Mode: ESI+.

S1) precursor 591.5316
**Major (20-100%)** 247.2401 [C18H31+] / 265.2500 [C18H33O+] / 311.2925 [C20H39O2+]
**Minor (0-20%)** 81.0700 [C6H9+] / 83.0845 / 95.0833 / 97.1010 [C7H13+] / 109.1011 / 111.1161 [C8H15+] / 121.1003 [C9H13+] / 125.1321 [C9H17+] / 135.1147 / 149.1310 [C11H17+] / 153.1236 / 163.1479 [C12H19+] / 248.2463 / 266.2529 / 312.2966
Annotation?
The ion is C38H71O4+. Likely class: Fatty Acyls. (p = 0.94). RT = 9.2 min

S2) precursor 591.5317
**Major (20-100%)** 247.2409 [C18H31+] / 265.2508 [C18H33O+] / 311.2933 [C20H39O2+] / 312.2938
**Minor (0-20%)** 79.0565 / 81.0697 [C6H9+] / 83.0849 [C6H11+] / 95.0842 [C7H11+] / 97.0658 / 97.1018 [C7H13+] / 111.1166 [C8H15+] / 121.1018 / 123.1141 / 125.1320 [C9H17+] / 135.1125 / 139.1133 / 149.1308 / 153.1232 / 177.1610 / 266.2554 / 588.5536 / 589.5591
What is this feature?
The ion is C38H71O4+. (p = 0.94). RT = 9.1 min

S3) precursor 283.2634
**Major (20-100%)** 81.0701 [C6H9+] / 83.0850 [C6H11+] / 97.1003 [C7H13+] / 125.0945 / 135.1157 [C10H15+] / 139.1109 [C9H15O+] / 149.1335 / 153.1268 [C10H17O+] / 163.1476 / 167.1427 [C11H19O+] / 177.1636 / 181.1598 / 191.1805 / 195.1735 [C13H23O+ (loss of C5H12O)] / 209.1892 [C14H25O+ (loss of C4H10O)] / 247.2436 / 248.2459 / 265.2532 [C18H33O+ (loss of H2O)] / 266.2573 / 283.2649 [C18H35O2+ (precursor)]
**Minor (0-20%)** 85.1013 [C6H13+] / 123.1165 [C9H15+]
What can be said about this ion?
The ion is C18H35O2+. (p = 1.00). RT = 5.4 min

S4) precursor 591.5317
**Major (20-100%)** 247.2406 [C18H31+] / 265.2509 [C18H33O+] / 311.2926 [C20H39O2+]
**Minor (0-20%)** 81.0696 / 83.0855 [C6H11+] / 95.0851 [C7H11+] / 97.0648 / 97.1007 [C7H13+] / 111.1159 [C8H15+] / 121.0982 / 135.1143 / 149.1301 / 163.1487 / 165.1609 / 177.1635 / 248.2424 / 263.2345 [C18H31O+] / 266.2546 / 312.2968
Identity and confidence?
The ion is C38H71O4+. (p = 0.94). RT = 9.2 min

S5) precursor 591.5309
**Major (20-100%)** 247.2408 [C18H31+] / 265.2510 [C18H33O+] / 311.2929 [C20H39O2+] / 312.2976
**Minor (0-20%)** 81.0690 [C6H9+] / 83.0839 / 95.0847 [C7H11+] / 97.1003 [C7H13+] / 109.1004 [C8H13+] / 111.0791 [C7H11O+] / 111.1152 / 121.1005 [C9H13+] / 135.1154 [C10H15+] / 149.1317 [C11H17+] / 157.1208 / 185.1518 [C11H21O2+] / 191.1796 [C14H23+] / 213.1822 / 248.2455 / 263.2372 [C18H31O+] / 266.2523 / 313.2985
What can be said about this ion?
The ion is C38H71O4+. Likely class: Fatty Acyls. (p = 0.94). RT = 9.1 min

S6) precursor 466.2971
**Major (20-100%)** 466.2990 [C26H44NO4S+ (precursor)]
**Minor (0-20%)** 81.0696 [C6H9+] / 93.0645 / 95.0841 / 107.0841 [C8H11+] / 121.1071 / 126.0210 [C2H8NO3S+] / 135.1154 [C10H15+] / 145.1003 [C11H13+] / 149.1326 [C11H17+] / 163.1452 / 177.1277 [C12H17O+] / 201.1621 [C15H21+] / 208.0625 [C7H14NO4S+] / 237.1131 [C16H15NO+•] / 288.1260 [C13H22NO4S+] / 318.0676 / 323.2648 / 341.2874 [C21H41OS+] / 344.1853 / 370.2068 / 464.2897
Annotation?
Taurolithocholic acid, CC(CCC(=O)NCCS(=O)(=O)O)C1CCC2C3CCC4CC(O)CCC4(C)C3CCC12C or a close isomer (C26H45NO5S, [M+H-H2O]+). Likely class: Steroids and steroid derivatives. (p = 0.96). RT = 7.9 min.
Possible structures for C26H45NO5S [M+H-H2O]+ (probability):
- 0.48 Taurolithocholic acid, CC(CCC(=O)NCCS(=O)(=O)O)C1CCC2C3CCC4CC(O)CCC4(C)C3CCC12C
- 0.06 CC(CCC(=O)NCCS(=O)(=O)O)C1CCC2C3C(O)CC4CCCCC4(C)C3CCC12C
- 0.04 CC(CCC(=O)NCCS(=O)(=O)O)C1CCC2C3CCC4CC(O)CCC4(C)C3CC(C)C12
- 0.42 something else

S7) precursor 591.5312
**Major (20-100%)** 247.2401 [C18H31+] / 265.2514 [C18H33O+] / 311.2927 [C20H39O2+] / 312.2959
**Minor (0-20%)** 81.0690 / 83.0849 [C6H11+] / 95.0853 [C7H11+] / 97.1013 [C7H13+] / 109.0997 / 111.1150 / 121.0992 / 123.1158 [C9H15+] / 135.1158 [C10H15+] / 149.1312 [C11H17+] / 153.1261 / 163.1479 / 177.1611 / 245.2250 / 248.2474 / 263.2373 / 266.2535
What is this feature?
The ion is C38H71O4+. (p = 0.94). RT = 9.2 min

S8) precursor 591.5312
**Major (20-100%)** 247.2405 [C18H31+] / 265.2508 [C18H33O+] / 311.2924 [C20H39O2+]
**Minor (0-20%)** 95.0848 [C7H11+] / 97.0651 [C6H9O+] / 97.0999 [C7H13+] / 107.0840 / 109.0983 / 111.0814 / 111.1142 / 121.1001 [C9H13+] / 125.1269 / 135.1166 [C10H15+] / 149.1345 / 163.1467 [C12H19+] / 236.2343 / 248.2445 / 263.2397 / 266.2588 / 312.2974 / 588.4973 / 589.5583
Identity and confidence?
The ion is C38H71O4+. (p = 0.94). RT = 9.1 min

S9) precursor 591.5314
**Major (20-100%)** 247.2413 [C18H31+] / 265.2510 [C18H33O+] / 311.2923 [C20H39O2+] / 312.2953
**Minor (0-20%)** 81.0684 / 83.0843 [C6H11+] / 85.1006 / 95.0850 / 97.0642 [C6H9O+] / 97.1000 [C7H13+] / 109.0999 [C8H13+] / 111.1158 [C8H15+] / 121.1007 [C9H13+] / 125.1314 / 135.1166 [C10H15+] / 149.1325 [C11H17+] / 151.1476 / 153.1264 / 163.1478 [C12H19+] / 245.2254 [C18H29+] / 248.2424 / 266.2548
What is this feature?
The ion is C38H71O4+. (p = 0.94). RT = 9.2 min

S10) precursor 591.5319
**Major (20-100%)** 247.2405 [C18H31+] / 265.2514 [C18H33O+] / 311.2924 [C20H39O2+]
**Minor (0-20%)** 81.0688 / 83.0849 [C6H11+] / 95.0850 [C7H11+] / 97.0999 [C7H13+] / 111.1161 [C8H15+] / 121.0998 [C9H13+] / 135.1154 [C10H15+] / 149.1322 [C11H17+] / 163.1454 / 248.2430 / 266.2545 / 312.2954
Annotation?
The ion is C38H71O4+. Likely class: Fatty Acyls. (p = 0.94). RT = 9.2 min

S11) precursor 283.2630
**Major (20-100%)** 81.0694 [C6H9+] / 83.0852 [C6H11+] / 85.1018 [C6H13+] / 95.0852 [C7H11+] / 97.1008 [C7H13+] / 121.1004 [C9H13+] / 135.1162 [C10H15+] / 139.1113 [C9H15O+] / 149.1320 [C11H17+] / 163.1476 / 191.1783 / 247.2420 [C18H31+ (loss of 2 H2O)] / 248.2434 / 265.2530 [C18H33O+ (loss of H2O)]
**Minor (0-20%)** 107.0847 [C8H11+] / 109.1000 [C8H13+] / 111.1157 [C8H15+] / 153.1281 / 167.1437 / 177.1638 / 181.1604 / 195.1736 [C13H23O+ (loss of C5H12O)]
What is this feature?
The ion is C18H35O2+. (p = 1.00). RT = 5.5 min

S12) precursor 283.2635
**Major (20-100%)** 83.0857 [C6H11+] / 97.1010 [C7H13+] / 153.1277 [C10H17O+] / 163.1487 / 167.1430 [C11H19O+] / 177.1641 / 181.1594 / 191.1783 / 247.2420 [C18H31+ (loss of 2 H2O)] / 248.2473 / 265.2533 [C18H33O+ (loss of H2O)]
**Minor (0-20%)** 81.0697 [C6H9+] / 85.1018 [C6H13+] / 109.1011 [C8H13+] / 111.0805 [C7H11O+] / 111.1178 / 125.0947 [C8H13O+] / 135.1177 / 149.1328 [C11H17+] / 195.1748 [C13H23O+ (loss of C5H12O)] / 266.2547 / 283.2624 [C18H35O2+ (precursor)]
Which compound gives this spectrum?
The ion is C18H35O2+. (p = 1.00). RT = 5.4 min

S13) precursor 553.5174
**Major (20-100%)** 247.2428 [C18H31+] / 265.2499 [C18H33O+] / 311.2930 [C20H39O2+]
**Minor (0-20%)** 83.0854 [C6H11+] / 95.0833 / 97.1017 [C7H13+] / 113.0997 / 121.1001 [C9H13+] / 138.1351 / 139.1102 [C9H15O+] / 149.1301 / 153.1263 [C10H17O+] / 157.1211 / 177.1642 [C13H21+] / 191.1738 / 195.1767 / 248.2460 / 255.2237 / 261.2408 [C15H33O3+] / 266.2507 / 312.2955 / 550.6266
What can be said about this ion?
The ion is C35H69O4+. (p = 0.97). RT = 9.6 min

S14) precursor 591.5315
**Major (20-100%)** 247.2400 [C18H31+] / 265.2506 [C18H33O+] / 311.2934 [C20H39O2+] / 312.2959
**Minor (0-20%)** 81.0690 [C6H9+] / 83.0860 / 97.1004 [C7H13+] / 107.0845 [C8H11+] / 111.1161 [C8H15+] / 121.0988 / 123.1154 [C9H15+] / 135.1149 / 137.1323 / 143.1017 / 149.1296 / 165.1625 [C12H21+] / 185.1515 / 191.1783 / 245.2283 / 248.2421 / 263.2336 / 266.2516
What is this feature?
The ion is C38H71O4+. Likely class: Fatty Acyls. (p = 0.94). RT = 9.1 min

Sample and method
Acquired on: maXis
Run type: blank
Method: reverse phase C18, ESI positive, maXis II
Data set: twin study
